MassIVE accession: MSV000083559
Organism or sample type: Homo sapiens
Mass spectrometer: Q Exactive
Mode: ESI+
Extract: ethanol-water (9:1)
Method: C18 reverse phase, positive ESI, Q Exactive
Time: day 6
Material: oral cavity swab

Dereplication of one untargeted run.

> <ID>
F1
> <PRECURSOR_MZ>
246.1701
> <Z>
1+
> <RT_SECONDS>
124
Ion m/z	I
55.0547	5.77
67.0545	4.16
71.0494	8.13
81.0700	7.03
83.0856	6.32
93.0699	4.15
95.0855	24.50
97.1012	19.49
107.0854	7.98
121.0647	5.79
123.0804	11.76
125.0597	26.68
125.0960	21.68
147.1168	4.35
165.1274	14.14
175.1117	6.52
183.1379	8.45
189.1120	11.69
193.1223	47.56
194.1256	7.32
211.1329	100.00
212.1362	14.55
Likely formula C12H20O4 ([M+NH4]+, ion C12H24NO4+). Estimated probability 0.99.
Peak assignments: 55.0547 C4H7+ (loss of C8H17NO4); 67.0545 C5H7+ (loss of C7H17NO4); 71.0494 C4H7O+ (loss of C8H17NO3); 81.0700 C6H9+ (loss of C6H15NO4); 83.0856 C6H11+ (loss of C6H13NO4); 93.0699 C7H9+ (loss of C5H15NO4); 95.0855 C7H11+ (loss of C5H13NO4); 97.1012 C7H13+ (loss of C5H11NO4); 107.0854 C8H11+ (loss of C4H13NO4); 121.0647 C8H9O+ (loss of C4H15NO3); 125.0597 C7H9O2+ (loss of C5H15NO2); 147.1168 C11H15+ (loss of CH9NO4); 165.1274 C11H17O+ (loss of CH7NO3); 175.1117 C12H15O+ (loss of H9NO3); 183.1379 C11H19O2+ (loss of CH5NO2); 189.1120 C9H17O4+ (loss of C3H7N); 193.1223 C12H17O2+ (loss of 2 H2O + NH3); 211.1329 C12H19O3+ (loss of H2O + NH3)

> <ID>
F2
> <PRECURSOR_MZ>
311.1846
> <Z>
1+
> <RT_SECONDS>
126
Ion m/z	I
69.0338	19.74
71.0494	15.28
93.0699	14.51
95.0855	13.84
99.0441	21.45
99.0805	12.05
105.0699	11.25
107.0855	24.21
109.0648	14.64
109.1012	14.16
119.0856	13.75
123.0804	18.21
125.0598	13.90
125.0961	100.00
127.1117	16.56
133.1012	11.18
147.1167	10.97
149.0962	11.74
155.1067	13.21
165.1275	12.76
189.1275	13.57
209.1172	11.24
The ion is C17H27O5+. This ion alone may not settle the call. Estimated probability 0.96.
Peak assignments: 69.0338 C4H5O+; 71.0494 C4H7O+; 93.0699 C7H9+; 95.0855 C7H11+; 99.0441 C5H7O2+; 99.0805 C6H11O+; 105.0699 C8H9+; 107.0855 C8H11+; 109.0648 C7H9O+; 109.1012 C8H13+; 119.0856 C9H11+ (loss of C8H16O5); 125.0598 C7H9O2+ (loss of C10H18O3); 127.1117 C8H15O+ (loss of C9H12O4); 147.1167 C11H15+ (loss of C6H12O5); 155.1067 C9H15O2+ (loss of C8H12O3); 165.1275 C11H17O+ (loss of C6H10O4); 189.1275 C13H17O+ (loss of C4H10O4); 209.1172 C12H17O3+ (loss of C5H10O2)

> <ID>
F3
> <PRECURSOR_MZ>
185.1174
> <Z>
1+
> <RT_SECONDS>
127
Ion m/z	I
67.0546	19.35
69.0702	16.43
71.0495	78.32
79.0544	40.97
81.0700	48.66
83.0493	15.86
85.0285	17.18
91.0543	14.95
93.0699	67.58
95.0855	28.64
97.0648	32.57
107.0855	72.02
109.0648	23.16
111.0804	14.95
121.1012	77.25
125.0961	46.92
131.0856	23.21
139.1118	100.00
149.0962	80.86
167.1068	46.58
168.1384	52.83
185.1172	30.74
Level 3: related to the [M+H-H2O]+ ion of 3-hydroxy-4-decenoic acid, CCCCCC=CC(O)CC(=O)O, with +O (+15.9949 Da). Ion formula C10H17O3+. The link is tentative.
Peak assignments: 67.0546 C5H7+ (loss of C5H10O3); 69.0702 C5H9+ (loss of C5H8O3); 71.0495 C4H7O+ (loss of C6H10O2); 79.0544 C6H7+ (loss of C4H10O3); 81.0700 C6H9+ (loss of C4H8O3); 83.0493 C5H7O+ (loss of C5H10O2); 85.0285 C4H5O2+ (loss of C6H12O); 91.0543 C7H7+ (loss of C3H10O3); 93.0699 C7H9+ (loss of C3H8O3); 95.0855 C7H11+ (loss of C3H6O3); 97.0648 C6H9O+ (loss of C4H8O2); 107.0855 C8H11+ (loss of C2H6O3); 109.0648 C7H9O+ (loss of C3H8O2); 111.0804 C7H11O+ (loss of C3H6O2); 131.0856 C10H11+ (loss of 3 H2O); 139.1118 C9H15O+ (loss of CH2O2); 167.1068 C10H15O2+ (loss of H2O); 185.1172 C10H17O3+ (precursor)

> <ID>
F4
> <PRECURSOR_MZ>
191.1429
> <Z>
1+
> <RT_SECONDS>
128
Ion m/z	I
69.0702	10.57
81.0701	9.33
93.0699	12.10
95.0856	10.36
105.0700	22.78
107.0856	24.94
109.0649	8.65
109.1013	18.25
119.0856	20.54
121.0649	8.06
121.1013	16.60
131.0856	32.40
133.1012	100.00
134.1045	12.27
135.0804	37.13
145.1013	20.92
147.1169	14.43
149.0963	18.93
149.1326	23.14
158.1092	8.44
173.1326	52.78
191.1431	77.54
The ion is C13H19O+. Estimated probability 1.00.
Peak assignments: 69.0702 C5H9+ (loss of C8H10O); 81.0701 C6H9+ (loss of C7H10O); 93.0699 C7H9+ (loss of C6H10O); 95.0856 C7H11+ (loss of C6H8O); 105.0700 C8H9+ (loss of C5H10O); 107.0856 C8H11+ (loss of C5H8O); 109.0649 C7H9O+ (loss of C6H10); 109.1013 C8H13+ (loss of C5H6O); 119.0856 C9H11+ (loss of C4H8O); 121.0649 C8H9O+ (loss of C5H10); 131.0856 C10H11+ (loss of C3H8O); 145.1013 C11H13+ (loss of C2H6O); 147.1169 C11H15+ (loss of C2H4O); 149.1326 C11H17+ (loss of C2H2O); 173.1326 C13H17+ (loss of H2O); 191.1431 C13H19O+ (precursor)

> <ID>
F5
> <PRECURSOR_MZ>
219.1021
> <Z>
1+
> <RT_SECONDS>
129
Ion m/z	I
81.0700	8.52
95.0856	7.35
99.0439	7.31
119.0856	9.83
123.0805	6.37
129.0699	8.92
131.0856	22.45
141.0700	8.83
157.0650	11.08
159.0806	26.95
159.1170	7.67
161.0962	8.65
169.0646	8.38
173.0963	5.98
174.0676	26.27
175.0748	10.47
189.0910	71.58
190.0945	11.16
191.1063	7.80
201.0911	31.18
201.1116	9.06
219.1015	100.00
The ion is C13H15O3+. Estimated probability 1.00.
Peak assignments: 81.0700 C6H9+ (loss of C7H6O3); 95.0856 C7H11+ (loss of C6H4O3); 99.0439 C5H7O2+ (loss of C8H8O); 119.0856 C9H11+ (loss of C4H4O3); 129.0699 C10H9+ (loss of C3H6O3); 131.0856 C10H11+ (loss of C3H4O3); 141.0700 C11H9+ (loss of C2H6O3); 157.0650 C11H9O+ (loss of C2H6O2); 159.0806 C11H11O+ (loss of C2H4O2); 161.0962 C11H13O+ (loss of C2H2O2); 169.0646 C12H9O+ (loss of CH6O2); 173.0963 C12H13O+ (loss of CH2O2); 174.0676 C11H10O2+•; 175.0748 C11H11O2+ (loss of C2H4O); 189.0910 C12H13O2+ (loss of CH2O); 191.1063 C12H15O2+ (loss of CO); 201.0911 C13H13O2+ (loss of H2O); 219.1015 C13H15O3+ (precursor)

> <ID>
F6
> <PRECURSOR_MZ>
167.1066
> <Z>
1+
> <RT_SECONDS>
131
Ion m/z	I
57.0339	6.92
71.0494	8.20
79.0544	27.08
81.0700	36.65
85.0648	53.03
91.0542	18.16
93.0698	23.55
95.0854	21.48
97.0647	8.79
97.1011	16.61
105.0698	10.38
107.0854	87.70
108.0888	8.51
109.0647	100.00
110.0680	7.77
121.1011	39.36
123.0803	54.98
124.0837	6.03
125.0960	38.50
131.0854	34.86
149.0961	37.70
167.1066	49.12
The ion is C10H15O2+. Estimated probability 1.00.
Peak assignments: 57.0339 C3H5O+ (loss of C7H10O); 71.0494 C4H7O+ (loss of C6H8O); 79.0544 C6H7+ (loss of C4H8O2); 81.0700 C6H9+ (loss of C4H6O2); 85.0648 C5H9O+ (loss of C5H6O); 91.0542 C7H7+ (loss of C3H8O2); 93.0698 C7H9+ (loss of C3H6O2); 95.0854 C7H11+ (loss of C3H4O2); 97.0647 C6H9O+ (loss of C4H6O); 97.1011 C7H13+ (loss of C3H2O2); 105.0698 C8H9+ (loss of C2H6O2); 107.0854 C8H11+ (loss of C2H4O2); 109.0647 C7H9O+ (loss of C3H6O); 131.0854 C10H11+ (loss of 2 H2O); 167.1066 C10H15O2+ (precursor)

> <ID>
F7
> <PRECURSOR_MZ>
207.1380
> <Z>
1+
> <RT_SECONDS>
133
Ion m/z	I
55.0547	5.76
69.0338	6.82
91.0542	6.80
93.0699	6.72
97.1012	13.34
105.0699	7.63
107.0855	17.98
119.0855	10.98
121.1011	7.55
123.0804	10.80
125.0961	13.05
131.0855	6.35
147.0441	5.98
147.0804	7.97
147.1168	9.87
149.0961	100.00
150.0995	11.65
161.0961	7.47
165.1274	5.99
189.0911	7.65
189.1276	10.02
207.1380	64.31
The ion is C13H19O2+. Estimated probability 1.00.
Peak assignments: 55.0547 C4H7+ (loss of C9H12O2); 69.0338 C4H5O+ (loss of C9H14O); 91.0542 C7H7+ (loss of C6H12O2); 93.0699 C7H9+ (loss of C6H10O2); 97.1012 C7H13+ (loss of C6H6O2); 105.0699 C8H9+ (loss of C5H10O2); 107.0855 C8H11+ (loss of C5H8O2); 119.0855 C9H11+ (loss of C4H8O2); 131.0855 C10H11+ (loss of C3H8O2); 147.0804 C10H11O+ (loss of C3H8O); 147.1168 C11H15+ (loss of C2H4O2); 161.0961 C11H13O+ (loss of C2H6O); 165.1274 C11H17O+ (loss of C2H2O); 189.1276 C13H17O+ (loss of H2O); 207.1380 C13H19O2+ (precursor)

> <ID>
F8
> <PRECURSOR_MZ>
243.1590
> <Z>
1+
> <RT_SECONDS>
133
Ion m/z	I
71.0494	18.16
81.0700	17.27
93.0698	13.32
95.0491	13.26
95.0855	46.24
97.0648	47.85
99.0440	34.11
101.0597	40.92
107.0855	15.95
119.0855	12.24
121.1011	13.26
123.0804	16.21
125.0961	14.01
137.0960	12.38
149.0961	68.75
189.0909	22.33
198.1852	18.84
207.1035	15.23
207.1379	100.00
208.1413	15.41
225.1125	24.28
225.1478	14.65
Likely formula C13H22O4 ([M+H]+, ion C13H23O4+). Estimated probability 0.89.
Peak assignments: 71.0494 C4H7O+ (loss of C9H16O3); 81.0700 C6H9+ (loss of C7H14O4); 93.0698 C7H9+ (loss of C6H14O4); 95.0491 C6H7O+ (loss of C7H16O3); 95.0855 C7H11+ (loss of C6H12O4); 97.0648 C6H9O+ (loss of C7H14O3); 99.0440 C5H7O2+ (loss of C8H16O2); 101.0597 C5H9O2+ (loss of C8H14O2); 107.0855 C8H11+ (loss of C5H12O4); 119.0855 C9H11+ (loss of C4H12O4); 137.0960 C9H13O+ (loss of C4H10O3); 207.1379 C13H19O2+ (loss of 2 H2O); 225.1478 C13H21O3+ (loss of H2O)

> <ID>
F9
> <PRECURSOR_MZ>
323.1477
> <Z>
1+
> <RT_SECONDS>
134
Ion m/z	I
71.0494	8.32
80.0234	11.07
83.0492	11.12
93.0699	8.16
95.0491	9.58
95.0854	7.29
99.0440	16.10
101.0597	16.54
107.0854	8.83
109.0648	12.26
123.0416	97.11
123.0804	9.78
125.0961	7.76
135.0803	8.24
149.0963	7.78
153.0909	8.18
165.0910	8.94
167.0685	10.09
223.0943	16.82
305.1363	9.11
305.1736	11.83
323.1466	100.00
Likely formula C15H24O6 ([M+Na]+, ion C15H24NaO6+). Estimated probability 0.91.
Peak assignments: 71.0494 C4H7O+; 83.0492 C5H7O+; 93.0699 C7H9+; 95.0491 C6H7O+; 95.0854 C7H11+; 99.0440 C5H7O2+; 101.0597 C5H9O2+; 107.0854 C8H11+; 109.0648 C7H9O+; 123.0416 C5H8NaO2+; 153.0909 C9H13O2+ (loss of C6H11NaO4); 165.0910 C10H13O2+ (loss of C5H11NaO4); 167.0685 C7H12NaO3+ (loss of C8H12O3); 223.0943 C10H16NaO4+ (loss of C5H8O2); 305.1363 C15H22NaO5+ (loss of H2O); 323.1466 C15H24NaO6+ (precursor)

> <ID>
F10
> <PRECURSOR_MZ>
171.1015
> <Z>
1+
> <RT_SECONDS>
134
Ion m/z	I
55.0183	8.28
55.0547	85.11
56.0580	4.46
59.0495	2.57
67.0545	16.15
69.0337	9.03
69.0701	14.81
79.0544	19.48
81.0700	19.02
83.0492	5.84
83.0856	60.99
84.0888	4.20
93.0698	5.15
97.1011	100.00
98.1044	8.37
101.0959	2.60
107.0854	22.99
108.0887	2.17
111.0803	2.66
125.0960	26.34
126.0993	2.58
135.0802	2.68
The ion is C9H15O3+. Estimated probability 1.00.
Peak assignments: 55.0183 C3H3O+ (loss of C6H12O2); 55.0547 C4H7+ (loss of C5H8O3); 67.0545 C5H7+ (loss of C4H8O3); 69.0337 C4H5O+ (loss of C5H10O2); 69.0701 C5H9+ (loss of C4H6O3); 79.0544 C6H7+ (loss of C3H8O3); 81.0700 C6H9+ (loss of C3H6O3); 83.0492 C5H7O+ (loss of C4H8O2); 83.0856 C6H11+ (loss of C3H4O3); 93.0698 C7H9+ (loss of C2H6O3); 97.1011 C7H13+ (loss of C2H2O3); 107.0854 C8H11+ (loss of CH2O2 + H2O)

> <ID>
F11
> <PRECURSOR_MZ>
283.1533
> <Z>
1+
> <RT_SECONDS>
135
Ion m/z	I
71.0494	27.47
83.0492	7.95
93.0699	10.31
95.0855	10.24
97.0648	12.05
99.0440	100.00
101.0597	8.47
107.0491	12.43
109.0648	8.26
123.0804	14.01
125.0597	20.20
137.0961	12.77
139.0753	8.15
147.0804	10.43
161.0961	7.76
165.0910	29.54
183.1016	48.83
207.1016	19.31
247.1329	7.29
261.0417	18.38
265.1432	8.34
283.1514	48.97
The ion is C15H23O5+. Estimated probability 0.99.
Structure candidates for C15H22O5 [M+H]+, most likely first: 13% 2,5,8,11,14-Pentadecanepentone, CC(=O)CCC(=O)CCC(=O)CCC(=O)CCC(C)=O; 7% 4,4-bis(2-oxopropyl)nonane-2,5,8-trione, CC(=O)CCC(=O)C(CC(C)=O)(CC(C)=O)CC(C)=O; 80% not listed
Peak assignments: 71.0494 C4H7O+; 83.0492 C5H7O+; 93.0699 C7H9+ (loss of C8H14O5); 95.0855 C7H11+ (loss of C8H12O5); 97.0648 C6H9O+ (loss of C9H14O4); 99.0440 C5H7O2+ (loss of C10H16O3); 101.0597 C5H9O2+ (loss of C10H14O3); 107.0491 C7H7O+ (loss of C8H16O4); 109.0648 C7H9O+ (loss of C8H14O4); 125.0597 C7H9O2+ (loss of C8H14O3); 137.0961 C9H13O+ (loss of C6H10O4); 139.0753 C8H11O2+ (loss of C7H12O3); 147.0804 C10H11O+ (loss of C5H12O4); 161.0961 C11H13O+ (loss of C4H10O4); 165.0910 C10H13O2+ (loss of C5H10O3); 183.1016 C10H15O3+ (loss of C5H8O2); 207.1016 C12H15O3+ (loss of C3H8O2); 247.1329 C15H19O3+ (loss of 2 H2O); 265.1432 C15H21O4+ (loss of H2O); 283.1514 C15H23O5+ (precursor)

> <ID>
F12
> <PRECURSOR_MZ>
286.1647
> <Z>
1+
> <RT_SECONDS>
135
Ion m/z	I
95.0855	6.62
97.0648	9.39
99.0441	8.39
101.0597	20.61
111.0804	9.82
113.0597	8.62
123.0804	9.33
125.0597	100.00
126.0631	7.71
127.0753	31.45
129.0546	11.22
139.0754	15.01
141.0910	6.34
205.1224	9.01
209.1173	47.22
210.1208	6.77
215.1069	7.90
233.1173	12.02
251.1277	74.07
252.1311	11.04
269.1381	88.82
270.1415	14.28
Likely formula C14H20O5 ([M+NH4]+, ion C14H24NO5+). Estimated probability 0.98.
Structure candidates for C14H20O5 [M+NH4]+, most likely first: 47% CC1(C2CCC(C3(C)CCC(=O)O3)O2)CCC(=O)O1; 53% not listed
Peak assignments: 95.0855 C7H11+ (loss of C7H13NO5); 97.0648 C6H9O+ (loss of C8H15NO4); 99.0441 C5H7O2+ (loss of C9H17NO3); 101.0597 C5H9O2+ (loss of C9H15NO3); 111.0804 C7H11O+ (loss of C7H13NO4); 113.0597 C6H9O2+ (loss of C8H15NO3); 125.0597 C7H9O2+ (loss of C7H15NO3); 127.0753 C7H11O2+ (loss of C7H13NO3); 129.0546 C6H9O3+ (loss of C8H15NO2); 139.0754 C8H11O2+ (loss of C6H13NO3); 141.0910 C8H13O2+ (loss of C6H11NO3); 205.1224 C13H17O2+ (loss of CH7NO3); 209.1173 C12H17O3+ (loss of C2H7NO2); 215.1069 C14H15O2+ (loss of H9NO3); 233.1173 C14H17O3+ (loss of 2 H2O + NH3); 251.1277 C14H19O4+ (loss of H2O + NH3); 269.1381 C14H21O5+ (loss of NH3)

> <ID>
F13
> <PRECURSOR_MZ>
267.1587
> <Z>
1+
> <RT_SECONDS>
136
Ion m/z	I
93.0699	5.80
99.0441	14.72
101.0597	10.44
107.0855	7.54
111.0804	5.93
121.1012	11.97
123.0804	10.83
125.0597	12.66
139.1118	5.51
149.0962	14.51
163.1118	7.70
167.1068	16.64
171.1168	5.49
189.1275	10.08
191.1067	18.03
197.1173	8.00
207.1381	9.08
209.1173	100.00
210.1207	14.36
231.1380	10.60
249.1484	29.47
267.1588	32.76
The ion is C15H23O4+. Estimated probability 1.00.
Peak assignments: 93.0699 C7H9+ (loss of C8H14O4); 99.0441 C5H7O2+ (loss of C10H16O2); 101.0597 C5H9O2+ (loss of C10H14O2); 107.0855 C8H11+ (loss of C7H12O4); 111.0804 C7H11O+ (loss of C8H12O3); 125.0597 C7H9O2+ (loss of C8H14O2); 139.1118 C9H15O+ (loss of C6H8O3); 163.1118 C11H15O+ (loss of C4H8O3); 167.1068 C10H15O2+ (loss of C5H8O2); 171.1168 C13H15+ (loss of C2H8O4); 189.1275 C13H17O+ (loss of C2H6O3); 191.1067 C12H15O2+ (loss of C3H8O2); 197.1173 C11H17O3+ (loss of C4H6O); 207.1381 C13H19O2+ (loss of C2H4O2); 209.1173 C12H17O3+ (loss of C3H6O); 231.1380 C15H19O2+ (loss of 2 H2O); 249.1484 C15H21O3+ (loss of H2O); 267.1588 C15H23O4+ (precursor)

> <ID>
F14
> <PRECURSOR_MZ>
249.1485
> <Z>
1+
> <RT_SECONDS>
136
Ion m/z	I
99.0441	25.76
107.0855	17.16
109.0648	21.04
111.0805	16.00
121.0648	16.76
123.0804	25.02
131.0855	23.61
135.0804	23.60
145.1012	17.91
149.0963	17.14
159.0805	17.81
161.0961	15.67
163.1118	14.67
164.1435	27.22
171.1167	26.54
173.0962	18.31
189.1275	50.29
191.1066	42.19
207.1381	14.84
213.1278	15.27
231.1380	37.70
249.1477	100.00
The ion is C15H21O3+. Estimated probability 1.00.
Peak assignments: 99.0441 C5H7O2+ (loss of C10H14O); 107.0855 C8H11+ (loss of C7H10O3); 109.0648 C7H9O+ (loss of C8H12O2); 111.0805 C7H11O+ (loss of C8H10O2); 121.0648 C8H9O+ (loss of C7H12O2); 131.0855 C10H11+ (loss of C5H10O3); 145.1012 C11H13+ (loss of C4H8O3); 159.0805 C11H11O+ (loss of C4H10O2); 161.0961 C11H13O+ (loss of C4H8O2); 163.1118 C11H15O+ (loss of C4H6O2); 171.1167 C13H15+ (loss of C2H6O3); 173.0962 C12H13O+ (loss of C3H8O2); 189.1275 C13H17O+ (loss of C2H4O2); 191.1066 C12H15O2+ (loss of C3H6O); 207.1381 C13H19O2+ (loss of C2H2O); 213.1278 C15H17O+ (loss of 2 H2O); 231.1380 C15H19O2+ (loss of H2O); 249.1477 C15H21O3+ (precursor)

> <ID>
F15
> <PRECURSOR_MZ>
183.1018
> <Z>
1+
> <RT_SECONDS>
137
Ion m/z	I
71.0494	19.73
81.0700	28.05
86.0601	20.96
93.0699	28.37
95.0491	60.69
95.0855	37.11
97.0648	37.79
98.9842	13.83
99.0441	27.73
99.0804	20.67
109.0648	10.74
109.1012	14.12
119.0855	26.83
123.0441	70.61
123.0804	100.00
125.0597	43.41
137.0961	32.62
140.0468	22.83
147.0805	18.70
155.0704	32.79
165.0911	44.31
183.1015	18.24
The ion is C10H15O3+. Estimated probability 1.00. Possibly an in-source product of F11.
Peak assignments: 71.0494 C4H7O+ (loss of C6H8O2); 81.0700 C6H9+ (loss of C4H6O3); 93.0699 C7H9+ (loss of C3H6O3); 95.0491 C6H7O+ (loss of C4H8O2); 95.0855 C7H11+ (loss of C3H4O3); 97.0648 C6H9O+ (loss of C4H6O2); 99.0441 C5H7O2+ (loss of C5H8O); 99.0804 C6H11O+ (loss of C4H4O2); 109.0648 C7H9O+ (loss of C3H6O2); 109.1012 C8H13+ (loss of C2H2O3); 119.0855 C9H11+ (loss of CH2O2 + H2O); 123.0441 C7H7O2+ (loss of C3H8O); 125.0597 C7H9O2+ (loss of C3H6O); 137.0961 C9H13O+ (loss of CH2O2); 140.0468 C7H8O3+•; 147.0805 C10H11O+ (loss of 2 H2O); 155.0704 C8H11O3+ (loss of C2H4); 165.0911 C10H13O2+ (loss of H2O); 183.1015 C10H15O3+ (precursor)

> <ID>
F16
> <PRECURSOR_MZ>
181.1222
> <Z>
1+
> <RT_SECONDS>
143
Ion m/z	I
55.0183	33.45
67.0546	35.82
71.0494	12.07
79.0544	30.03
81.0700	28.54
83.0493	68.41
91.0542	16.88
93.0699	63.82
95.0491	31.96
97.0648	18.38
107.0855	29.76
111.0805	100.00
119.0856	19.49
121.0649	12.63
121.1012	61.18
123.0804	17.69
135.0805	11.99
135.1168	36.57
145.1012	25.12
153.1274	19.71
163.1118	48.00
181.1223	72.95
The ion is C11H17O2+. Estimated probability 1.00.
Peak assignments: 55.0183 C3H3O+ (loss of C8H14O); 67.0546 C5H7+ (loss of C6H10O2); 71.0494 C4H7O+ (loss of C7H10O); 79.0544 C6H7+ (loss of C5H10O2); 81.0700 C6H9+ (loss of C5H8O2); 83.0493 C5H7O+ (loss of C6H10O); 91.0542 C7H7+ (loss of C4H10O2); 93.0699 C7H9+ (loss of C4H8O2); 95.0491 C6H7O+ (loss of C5H10O); 97.0648 C6H9O+ (loss of C5H8O); 107.0855 C8H11+ (loss of C3H6O2); 111.0805 C7H11O+ (loss of C4H6O); 119.0856 C9H11+ (loss of C2H6O2); 121.0649 C8H9O+ (loss of C3H8O); 135.1168 C10H15+ (loss of CH2O2); 145.1012 C11H13+ (loss of 2 H2O); 153.1274 C10H17O+ (loss of CO); 163.1118 C11H15O+ (loss of H2O); 181.1223 C11H17O2+ (precursor)

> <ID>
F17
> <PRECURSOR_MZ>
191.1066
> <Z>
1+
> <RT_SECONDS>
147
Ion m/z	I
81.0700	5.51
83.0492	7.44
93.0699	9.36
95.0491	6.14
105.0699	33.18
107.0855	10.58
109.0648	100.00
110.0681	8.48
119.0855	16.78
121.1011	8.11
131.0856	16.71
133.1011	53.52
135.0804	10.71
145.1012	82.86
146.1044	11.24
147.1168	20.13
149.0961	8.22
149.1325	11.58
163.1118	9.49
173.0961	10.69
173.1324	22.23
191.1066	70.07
The ion is C12H15O2+. Estimated probability 1.00.
Peak assignments: 81.0700 C6H9+ (loss of C6H6O2); 83.0492 C5H7O+ (loss of C7H8O); 93.0699 C7H9+ (loss of C5H6O2); 95.0491 C6H7O+ (loss of C6H8O); 105.0699 C8H9+ (loss of C4H6O2); 107.0855 C8H11+ (loss of C4H4O2); 109.0648 C7H9O+ (loss of C5H6O); 119.0855 C9H11+ (loss of C3H4O2); 131.0856 C10H11+ (loss of C2H4O2); 145.1012 C11H13+ (loss of CH2O2); 147.1168 C11H15+ (loss of CO2); 163.1118 C11H15O+ (loss of CO); 173.0961 C12H13O+ (loss of H2O); 191.1066 C12H15O2+ (precursor)

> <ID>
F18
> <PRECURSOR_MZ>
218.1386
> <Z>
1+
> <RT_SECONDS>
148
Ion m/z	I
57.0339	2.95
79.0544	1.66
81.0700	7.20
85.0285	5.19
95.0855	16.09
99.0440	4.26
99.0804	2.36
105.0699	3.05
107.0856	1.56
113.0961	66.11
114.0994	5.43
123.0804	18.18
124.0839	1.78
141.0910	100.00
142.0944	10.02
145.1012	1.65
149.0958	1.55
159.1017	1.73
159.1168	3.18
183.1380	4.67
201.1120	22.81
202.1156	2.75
Likely formula C10H16O4 ([M+NH4]+, ion C10H20NO4+). Estimated probability 0.99.
Peak assignments: 81.0700 C6H9+ (loss of C4H11NO4); 85.0285 C4H5O2+ (loss of C6H15NO2); 95.0855 C7H11+ (loss of C3H9NO4); 99.0440 C5H7O2+ (loss of C5H13NO2); 113.0961 C7H13O+ (loss of C3H7NO3); 141.0910 C8H13O2+ (loss of C2H7NO2); 201.1120 C10H17O4+ (loss of NH3)

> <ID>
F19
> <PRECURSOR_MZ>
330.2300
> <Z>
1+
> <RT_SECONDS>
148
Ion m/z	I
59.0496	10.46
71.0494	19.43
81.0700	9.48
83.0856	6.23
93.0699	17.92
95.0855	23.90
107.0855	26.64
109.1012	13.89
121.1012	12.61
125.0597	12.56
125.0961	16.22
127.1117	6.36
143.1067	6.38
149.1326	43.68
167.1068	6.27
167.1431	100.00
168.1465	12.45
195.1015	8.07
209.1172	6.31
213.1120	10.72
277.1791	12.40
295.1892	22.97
Likely formula C17H28O5 ([M+NH4]+, ion C17H32NO5+). Estimated probability 0.94.
Peak assignments: 59.0496 C3H7O+; 71.0494 C4H7O+; 81.0700 C6H9+; 83.0856 C6H11+; 93.0699 C7H9+; 95.0855 C7H11+; 107.0855 C8H11+; 109.1012 C8H13+; 125.0597 C7H9O2+; 127.1117 C8H15O+; 143.1067 C8H15O2+ (loss of C9H17NO3); 149.1326 C11H17+ (loss of C6H15NO5); 167.1068 C10H15O2+ (loss of C7H17NO3); 167.1431 C11H19O+ (loss of C6H13NO4); 213.1120 C11H17O4+ (loss of C6H15NO); 277.1791 C17H25O3+ (loss of 2 H2O + NH3); 295.1892 C17H27O4+ (loss of H2O + NH3)

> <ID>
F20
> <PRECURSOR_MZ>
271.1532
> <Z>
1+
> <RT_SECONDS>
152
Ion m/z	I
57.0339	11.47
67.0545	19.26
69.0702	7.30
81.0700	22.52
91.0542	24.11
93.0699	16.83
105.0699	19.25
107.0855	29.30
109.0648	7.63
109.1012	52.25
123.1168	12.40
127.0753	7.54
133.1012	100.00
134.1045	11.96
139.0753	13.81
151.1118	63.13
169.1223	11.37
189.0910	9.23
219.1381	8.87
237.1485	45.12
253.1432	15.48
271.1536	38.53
The ion is C14H23O5+. Estimated probability 0.99.
Peak assignments: 57.0339 C3H5O+; 67.0545 C5H7+; 69.0702 C5H9+; 81.0700 C6H9+ (loss of C8H14O5); 91.0542 C7H7+ (loss of C7H16O5); 93.0699 C7H9+ (loss of C7H14O5); 105.0699 C8H9+ (loss of C6H14O5); 107.0855 C8H11+ (loss of C6H12O5); 109.0648 C7H9O+ (loss of C7H14O4); 109.1012 C8H13+ (loss of C6H10O5); 123.1168 C9H15+ (loss of C5H8O5); 127.0753 C7H11O2+ (loss of C7H12O3); 139.0753 C8H11O2+ (loss of C6H12O3); 151.1118 C10H15O+ (loss of C4H8O4); 169.1223 C10H17O2+ (loss of C4H6O3); 189.0910 C12H13O2+ (loss of C2H10O3); 253.1432 C14H21O4+ (loss of H2O); 271.1536 C14H23O5+ (precursor)

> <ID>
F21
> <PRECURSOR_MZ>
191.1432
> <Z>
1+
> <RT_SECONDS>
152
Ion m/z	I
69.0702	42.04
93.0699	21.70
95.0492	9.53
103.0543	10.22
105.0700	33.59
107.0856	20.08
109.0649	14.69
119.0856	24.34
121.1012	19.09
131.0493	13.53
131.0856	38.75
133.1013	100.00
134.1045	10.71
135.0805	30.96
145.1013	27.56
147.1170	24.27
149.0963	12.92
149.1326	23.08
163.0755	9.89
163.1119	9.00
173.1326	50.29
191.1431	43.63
The ion is C13H19O+. Estimated probability 1.00.
Peak assignments: 69.0702 C5H9+ (loss of C8H10O); 93.0699 C7H9+ (loss of C6H10O); 95.0492 C6H7O+ (loss of C7H12); 103.0543 C8H7+ (loss of C5H12O); 105.0700 C8H9+ (loss of C5H10O); 107.0856 C8H11+ (loss of C5H8O); 109.0649 C7H9O+ (loss of C6H10); 119.0856 C9H11+ (loss of C4H8O); 131.0856 C10H11+ (loss of C3H8O); 145.1013 C11H13+ (loss of C2H6O); 147.1170 C11H15+ (loss of C2H4O); 149.1326 C11H17+ (loss of C2H2O); 163.1119 C11H15O+ (loss of C2H4); 173.1326 C13H17+ (loss of H2O); 191.1431 C13H19O+ (precursor)

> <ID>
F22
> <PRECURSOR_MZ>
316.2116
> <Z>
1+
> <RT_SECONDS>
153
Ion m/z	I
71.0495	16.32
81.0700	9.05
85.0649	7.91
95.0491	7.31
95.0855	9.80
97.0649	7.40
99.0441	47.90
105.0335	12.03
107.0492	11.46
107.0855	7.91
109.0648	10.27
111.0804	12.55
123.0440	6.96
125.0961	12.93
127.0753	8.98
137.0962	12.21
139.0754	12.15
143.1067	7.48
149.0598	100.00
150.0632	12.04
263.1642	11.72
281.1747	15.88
Likely formula C16H26O5 ([M+NH4]+, ion C16H30NO5+). Estimated probability 0.93.
Peak assignments: 71.0495 C4H7O+; 81.0700 C6H9+; 85.0649 C5H9O+; 95.0491 C6H7O+; 95.0855 C7H11+; 97.0649 C6H9O+; 99.0441 C5H7O2+; 105.0335 C7H5O+; 107.0492 C7H7O+; 107.0855 C8H11+; 109.0648 C7H9O+; 111.0804 C7H11O+; 123.0440 C7H7O2+ (loss of C9H23NO3); 127.0753 C7H11O2+ (loss of C9H19NO3); 137.0962 C9H13O+ (loss of C7H17NO4); 139.0754 C8H11O2+ (loss of C8H19NO3); 143.1067 C8H15O2+ (loss of C8H15NO3); 149.0598 C9H9O2+ (loss of C7H21NO3); 263.1642 C16H23O3+ (loss of 2 H2O + NH3); 281.1747 C16H25O4+ (loss of H2O + NH3)

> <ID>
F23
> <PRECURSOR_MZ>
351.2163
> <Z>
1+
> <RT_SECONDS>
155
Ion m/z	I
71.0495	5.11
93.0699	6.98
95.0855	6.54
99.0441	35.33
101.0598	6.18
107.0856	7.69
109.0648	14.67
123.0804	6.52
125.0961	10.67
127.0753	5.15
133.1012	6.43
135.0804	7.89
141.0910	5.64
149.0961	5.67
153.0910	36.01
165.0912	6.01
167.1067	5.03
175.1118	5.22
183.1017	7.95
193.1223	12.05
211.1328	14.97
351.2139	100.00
The ion is C20H31O5+. Estimated probability 1.00.
Peak assignments: 71.0495 C4H7O+; 93.0699 C7H9+; 95.0855 C7H11+; 99.0441 C5H7O2+; 101.0598 C5H9O2+; 107.0856 C8H11+; 109.0648 C7H9O+; 127.0753 C7H11O2+; 141.0910 C8H13O2+; 153.0910 C9H13O2+ (loss of C11H18O3); 165.0912 C10H13O2+ (loss of C10H18O3); 167.1067 C10H15O2+ (loss of C10H16O3); 175.1118 C12H15O+ (loss of C8H16O4); 183.1017 C10H15O3+ (loss of C10H16O2); 193.1223 C12H17O2+ (loss of C8H14O3); 211.1328 C12H19O3+ (loss of C8H12O2); 351.2139 C20H31O5+ (precursor)

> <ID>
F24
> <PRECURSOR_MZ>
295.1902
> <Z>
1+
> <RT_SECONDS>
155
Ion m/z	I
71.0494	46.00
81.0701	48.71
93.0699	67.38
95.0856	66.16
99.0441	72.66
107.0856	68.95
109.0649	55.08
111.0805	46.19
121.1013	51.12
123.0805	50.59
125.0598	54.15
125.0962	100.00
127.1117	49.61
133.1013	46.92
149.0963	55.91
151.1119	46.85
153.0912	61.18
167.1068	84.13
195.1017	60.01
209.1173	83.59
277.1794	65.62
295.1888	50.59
The ion is C17H27O4+. Estimated probability 1.00.
Peak assignments: 71.0494 C4H7O+; 81.0701 C6H9+; 93.0699 C7H9+; 95.0856 C7H11+; 99.0441 C5H7O2+ (loss of C12H20O2); 107.0856 C8H11+ (loss of C9H16O4); 109.0649 C7H9O+ (loss of C10H18O3); 111.0805 C7H11O+ (loss of C10H16O3); 125.0598 C7H9O2+ (loss of C10H18O2); 127.1117 C8H15O+ (loss of C9H12O3); 151.1119 C10H15O+ (loss of C7H12O3); 153.0912 C9H13O2+ (loss of C8H14O2); 167.1068 C10H15O2+ (loss of C7H12O2); 195.1017 C11H15O3+ (loss of C6H12O); 209.1173 C12H17O3+ (loss of C5H10O); 277.1794 C17H25O3+ (loss of H2O); 295.1888 C17H27O4+ (precursor)

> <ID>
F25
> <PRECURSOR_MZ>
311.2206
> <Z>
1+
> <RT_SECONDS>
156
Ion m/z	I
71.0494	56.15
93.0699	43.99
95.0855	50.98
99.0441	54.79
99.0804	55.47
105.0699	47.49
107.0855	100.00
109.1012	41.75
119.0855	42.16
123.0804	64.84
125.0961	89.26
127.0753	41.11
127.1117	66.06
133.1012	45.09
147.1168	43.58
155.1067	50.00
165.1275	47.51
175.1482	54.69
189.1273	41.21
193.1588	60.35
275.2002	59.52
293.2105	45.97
The ion is C18H31O4+. Estimated probability 1.00.
Peak assignments: 71.0494 C4H7O+; 93.0699 C7H9+; 95.0855 C7H11+; 99.0441 C5H7O2+; 99.0804 C6H11O+; 105.0699 C8H9+; 107.0855 C8H11+; 109.1012 C8H13+; 119.0855 C9H11+ (loss of C9H20O4); 127.0753 C7H11O2+ (loss of C11H20O2); 127.1117 C8H15O+ (loss of C10H16O3); 147.1168 C11H15+ (loss of C7H16O4); 155.1067 C9H15O2+ (loss of C9H16O2); 165.1275 C11H17O+ (loss of C7H14O3); 175.1482 C13H19+ (loss of C5H12O4); 193.1588 C13H21O+ (loss of C5H10O3); 275.2002 C18H27O2+ (loss of 2 H2O); 293.2105 C18H29O3+ (loss of H2O)
